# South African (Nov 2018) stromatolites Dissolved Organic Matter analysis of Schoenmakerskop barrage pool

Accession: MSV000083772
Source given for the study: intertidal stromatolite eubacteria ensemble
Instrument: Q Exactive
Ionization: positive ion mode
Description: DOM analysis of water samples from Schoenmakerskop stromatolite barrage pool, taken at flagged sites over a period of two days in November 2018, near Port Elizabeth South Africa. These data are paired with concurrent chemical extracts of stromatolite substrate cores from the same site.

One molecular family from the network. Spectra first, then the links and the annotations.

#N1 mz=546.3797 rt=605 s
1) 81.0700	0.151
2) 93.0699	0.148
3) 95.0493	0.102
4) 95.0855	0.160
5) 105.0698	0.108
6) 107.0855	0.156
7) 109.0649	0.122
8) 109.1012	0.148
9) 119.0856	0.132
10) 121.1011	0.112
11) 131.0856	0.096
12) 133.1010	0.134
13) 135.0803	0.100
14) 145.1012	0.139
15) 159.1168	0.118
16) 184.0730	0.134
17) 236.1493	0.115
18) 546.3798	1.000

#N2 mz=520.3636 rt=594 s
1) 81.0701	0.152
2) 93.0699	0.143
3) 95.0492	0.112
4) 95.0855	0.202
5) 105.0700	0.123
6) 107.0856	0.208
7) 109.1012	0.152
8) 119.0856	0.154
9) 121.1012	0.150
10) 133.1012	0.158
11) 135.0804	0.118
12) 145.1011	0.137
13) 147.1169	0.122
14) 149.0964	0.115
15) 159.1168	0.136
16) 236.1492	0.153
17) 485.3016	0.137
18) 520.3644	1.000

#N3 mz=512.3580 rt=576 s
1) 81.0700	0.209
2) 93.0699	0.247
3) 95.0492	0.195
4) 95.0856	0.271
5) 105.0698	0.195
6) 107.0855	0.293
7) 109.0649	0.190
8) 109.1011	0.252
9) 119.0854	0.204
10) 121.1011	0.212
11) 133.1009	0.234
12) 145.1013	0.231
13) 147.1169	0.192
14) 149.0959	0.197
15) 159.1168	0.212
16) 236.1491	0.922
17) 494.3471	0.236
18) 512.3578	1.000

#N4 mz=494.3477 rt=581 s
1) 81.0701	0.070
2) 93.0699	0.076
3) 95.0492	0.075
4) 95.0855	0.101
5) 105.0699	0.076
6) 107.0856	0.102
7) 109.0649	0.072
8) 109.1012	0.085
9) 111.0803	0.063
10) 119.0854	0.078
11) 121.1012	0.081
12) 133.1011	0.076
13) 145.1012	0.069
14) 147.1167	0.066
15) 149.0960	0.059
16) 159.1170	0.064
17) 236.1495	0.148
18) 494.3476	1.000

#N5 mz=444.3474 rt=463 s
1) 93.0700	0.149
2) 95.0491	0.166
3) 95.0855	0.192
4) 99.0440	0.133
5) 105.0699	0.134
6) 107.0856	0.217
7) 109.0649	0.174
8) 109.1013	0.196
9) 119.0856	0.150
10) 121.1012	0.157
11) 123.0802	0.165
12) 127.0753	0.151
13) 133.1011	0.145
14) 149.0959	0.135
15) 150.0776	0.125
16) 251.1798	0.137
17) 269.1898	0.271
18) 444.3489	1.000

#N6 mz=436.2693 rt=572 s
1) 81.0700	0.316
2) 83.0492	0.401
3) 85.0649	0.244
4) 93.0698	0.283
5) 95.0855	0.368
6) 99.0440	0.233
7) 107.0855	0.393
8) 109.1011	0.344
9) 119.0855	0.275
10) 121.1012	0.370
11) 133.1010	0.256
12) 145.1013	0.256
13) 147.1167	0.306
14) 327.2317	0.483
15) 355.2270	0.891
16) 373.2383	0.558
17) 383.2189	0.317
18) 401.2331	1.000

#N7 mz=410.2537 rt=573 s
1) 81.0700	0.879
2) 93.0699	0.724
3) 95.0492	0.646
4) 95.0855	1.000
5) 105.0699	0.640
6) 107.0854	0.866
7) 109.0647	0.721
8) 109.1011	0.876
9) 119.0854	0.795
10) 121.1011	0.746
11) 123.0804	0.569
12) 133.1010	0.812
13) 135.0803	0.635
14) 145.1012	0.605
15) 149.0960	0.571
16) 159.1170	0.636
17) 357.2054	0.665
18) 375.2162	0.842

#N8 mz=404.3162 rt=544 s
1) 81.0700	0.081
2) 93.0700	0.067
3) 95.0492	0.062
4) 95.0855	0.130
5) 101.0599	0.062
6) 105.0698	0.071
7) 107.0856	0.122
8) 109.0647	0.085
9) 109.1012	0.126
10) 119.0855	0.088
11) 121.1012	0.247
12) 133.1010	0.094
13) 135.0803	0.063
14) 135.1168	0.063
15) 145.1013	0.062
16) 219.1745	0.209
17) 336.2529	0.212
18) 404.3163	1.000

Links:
N1 - N4: 52.0320 (+C4H4)
N1 - N2: 26.0161 (+C2H2)
N1 - N7: 136.1260 (+C10H16)
N1 - N5: 102.0323 (+C4H6O3)
N1 - N8: 142.0635 (+C7H10O3)
N3 - N4: 18.0103 (+H2O)
N6 - N7: 26.0157 (+C2H2)

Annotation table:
N1: [M+H]+ of LDGTS 22:6, C32H51NO6 (rule-based lipid annotation).
N4: lyso-DGTS or lyso-DGTA betaine lipid; LDGTS 18:4; C28H47NO6; [M+H]+.
N2: Ion formula C30H50NO6+; adduct and structure open.
N7: C22H36NO6+; most likely C22H32O6 as [M+NH4]+. No structure assigned.
N5: Ion formula C28H46NO3+; adduct and structure open. Likely class: Steroids and steroid derivatives. (p = 0.98)
N8: Ion formula C25H42NO3+; adduct and structure open. (p = 0.99)
N3: Tentative composition C28H50NO7+.
N6: C24H38NO6+; most likely C24H34O6 as [M+NH4]+. No structure assigned. (p = 0.98)
